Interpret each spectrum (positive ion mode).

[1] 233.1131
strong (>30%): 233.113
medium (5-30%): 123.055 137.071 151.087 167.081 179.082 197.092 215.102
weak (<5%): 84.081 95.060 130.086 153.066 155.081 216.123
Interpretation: C9H17N2O5+; most likely C9H16N2O5 as [M+H]+. No structure assigned. Confidence 0.97. Eluted at 0.2 min.
Possible structures for C9H16N2O5 [M+H]+ (probability): CC(O)c1ncc(C(O)C(O)C(O)CO)[nH]1: 44%; something else: 56%

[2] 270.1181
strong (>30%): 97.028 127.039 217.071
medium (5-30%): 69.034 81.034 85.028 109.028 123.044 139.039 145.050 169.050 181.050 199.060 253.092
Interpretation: C9H20NO8+; most likely C9H16O8 as [M+NH4]+. No structure assigned. Confidence 1.00. Eluted at 0.3 min.

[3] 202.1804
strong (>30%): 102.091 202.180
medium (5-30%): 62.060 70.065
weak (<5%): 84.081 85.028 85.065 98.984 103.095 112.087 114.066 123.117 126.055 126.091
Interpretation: Composition C11H24NO2+; not identified further. Confidence 0.97. Eluted at 0.3 min.

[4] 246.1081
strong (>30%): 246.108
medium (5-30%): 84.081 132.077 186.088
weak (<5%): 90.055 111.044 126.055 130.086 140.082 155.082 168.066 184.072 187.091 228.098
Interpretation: Composition C9H16N3O5+; not identified further. Confidence 0.97. Eluted at 0.3 min.

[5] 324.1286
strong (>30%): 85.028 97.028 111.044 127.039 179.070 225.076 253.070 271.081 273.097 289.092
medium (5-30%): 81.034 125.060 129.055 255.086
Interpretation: Fragment formulas: 289.092 C12H17O8+, 271.081 C12H15O7+, 127.039 C6H7O3+, 111.044 C6H7O2+. C12H22NO9+; most likely C12H18O9 as [M+NH4]+. No structure assigned. Confidence 0.94. Eluted at 0.3 min.

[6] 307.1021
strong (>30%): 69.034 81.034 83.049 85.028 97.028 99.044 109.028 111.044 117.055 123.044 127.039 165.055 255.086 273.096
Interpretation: Ion formula probably C12H19O9+. Confidence 0.88. Eluted at 0.3 min.

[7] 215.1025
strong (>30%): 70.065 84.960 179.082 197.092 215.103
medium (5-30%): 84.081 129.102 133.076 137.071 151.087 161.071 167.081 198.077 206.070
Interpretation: Fragments: 197.092 C9H13N2O3+, 179.082 C9H11N2O2+. C9H15N2O4+; most likely C9H14N2O4 as [M+H]+. No structure assigned. Confidence 0.91. Eluted at 0.4 min.
Possible structures for C9H14N2O4 [M+H]+ (probability): 1-(5-methylpyrazin-2-yl)butane-1,2,3,4-tetrol, Cc1cnc(C(O)C(O)C(O)CO)cn1: 6%; 1-(6-methylpyrazin-2-yl)butane-1,2,3,4-tetrol, Cc1cncc(C(O)C(O)C(O)CO)n1: 4%; something else: 90%

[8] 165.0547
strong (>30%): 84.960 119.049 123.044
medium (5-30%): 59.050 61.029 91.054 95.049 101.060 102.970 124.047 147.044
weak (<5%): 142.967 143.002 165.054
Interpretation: Composition C9H9O3+; not identified further. Confidence 1.00. Eluted at 0.4 min.

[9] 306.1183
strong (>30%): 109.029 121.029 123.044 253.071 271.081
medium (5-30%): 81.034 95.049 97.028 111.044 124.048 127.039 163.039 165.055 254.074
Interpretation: Composition C12H20NO8+; not identified further. Confidence 1.00. Eluted at 0.4 min.

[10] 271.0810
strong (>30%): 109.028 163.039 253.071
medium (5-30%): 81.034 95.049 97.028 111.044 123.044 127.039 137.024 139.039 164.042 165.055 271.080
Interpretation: Composition C12H15O7+; not identified further. Confidence 0.99. Eluted at 0.4 min.

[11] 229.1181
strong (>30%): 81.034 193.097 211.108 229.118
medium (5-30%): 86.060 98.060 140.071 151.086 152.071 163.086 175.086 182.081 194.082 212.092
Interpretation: Fragment formulas: 212.092 C10H14NO4+, 211.108 C10H15N2O3+, 193.097 C10H13N2O2+, 81.034 C5H5O+. Composition C10H17N2O4+; not identified further. Confidence 0.97. Eluted at 0.4 min.

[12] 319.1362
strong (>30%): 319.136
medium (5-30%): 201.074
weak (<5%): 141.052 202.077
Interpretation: Composition C12H24NaO8+; not identified further. Confidence 0.99. Eluted at 0.4 min.
Possible structures for C12H24O8 [M+Na]+ (probability): O=C(CCC(CO)(CO)CO)OCC(CO)(CO)CO: 14%; something else: 86%

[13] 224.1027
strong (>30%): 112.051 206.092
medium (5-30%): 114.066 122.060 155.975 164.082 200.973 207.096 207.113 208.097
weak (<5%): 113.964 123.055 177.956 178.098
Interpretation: Fragment formulas: 206.092 C10H12N3O2+, 164.082 C8H10N3O+, 112.051 C4H6N3O+. C10H14N3O3+; most likely C10H13N3O3 as [M+H]+. No structure assigned. Confidence 0.70. Eluted at 0.4 min.

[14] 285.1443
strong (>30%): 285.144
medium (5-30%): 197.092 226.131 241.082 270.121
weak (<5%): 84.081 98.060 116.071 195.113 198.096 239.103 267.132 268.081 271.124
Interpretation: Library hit: Palythene; C13H20N2O5; [M+H]+; CC=CNC1=C(OC)C(=NCC(=O)O)CC(O)(CO)C1. Alternative with the same formula: CCC=NC1=C(OC)C(=NCC(=O)O)CC(O)(CO)C1. Eluted at 0.5 min.

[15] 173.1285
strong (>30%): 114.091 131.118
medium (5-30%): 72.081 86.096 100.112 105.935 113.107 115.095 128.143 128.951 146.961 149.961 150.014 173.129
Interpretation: Level 2: N-(4-acetamidobutyl)acetamide | C8H16N2O2 | [M+H]+ | CC(=O)NCCCCNC(C)=O. Eluted at 0.5 min.

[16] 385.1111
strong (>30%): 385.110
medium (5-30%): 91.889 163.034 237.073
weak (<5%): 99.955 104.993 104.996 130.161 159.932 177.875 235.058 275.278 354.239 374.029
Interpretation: Unknown. Eluted at 0.5 min.

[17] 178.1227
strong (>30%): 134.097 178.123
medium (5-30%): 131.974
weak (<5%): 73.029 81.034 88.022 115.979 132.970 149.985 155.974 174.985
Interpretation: C11H16NO+; most likely C11H15NO as [M+H]+. No structure assigned. Confidence 0.95. Eluted at 0.5 min.

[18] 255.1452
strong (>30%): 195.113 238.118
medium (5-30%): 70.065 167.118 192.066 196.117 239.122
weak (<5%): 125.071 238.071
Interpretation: Composition C11H19N4O3+; not identified further. Confidence 0.96. Eluted at 0.5 min.

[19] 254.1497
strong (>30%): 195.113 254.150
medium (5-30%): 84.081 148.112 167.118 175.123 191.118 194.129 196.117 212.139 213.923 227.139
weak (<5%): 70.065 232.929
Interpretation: Main product ions: 195.113 C10H15N2O2+, 194.129 C10H16N3O+, 191.118 C11H15N2O+. C12H20N3O3+; most likely C12H19N3O3 as [M+H]+. No structure assigned. Confidence 0.93. Eluted at 0.7 min.
Possible structures for C12H19N3O3 [M+H]+ (probability): CC(=O)NCCCC1NC(=O)C2CCCN2C1=O (in silico): 22%; something else: 78%

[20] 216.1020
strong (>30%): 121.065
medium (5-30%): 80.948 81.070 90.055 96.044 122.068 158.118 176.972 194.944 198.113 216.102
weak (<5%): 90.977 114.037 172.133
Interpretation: Fragment formulas: 121.065 C8H9O+, 96.044 C5H6NO+, 81.070 C6H9+. Composition C13H14NO2+; not identified further. Confidence 0.99. Eluted at 0.7 min.

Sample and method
Species: Homo sapiens
Mass spectrometer: Q Exactive
Sample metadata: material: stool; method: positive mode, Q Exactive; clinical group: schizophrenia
Project: Schizophrenia and aging study
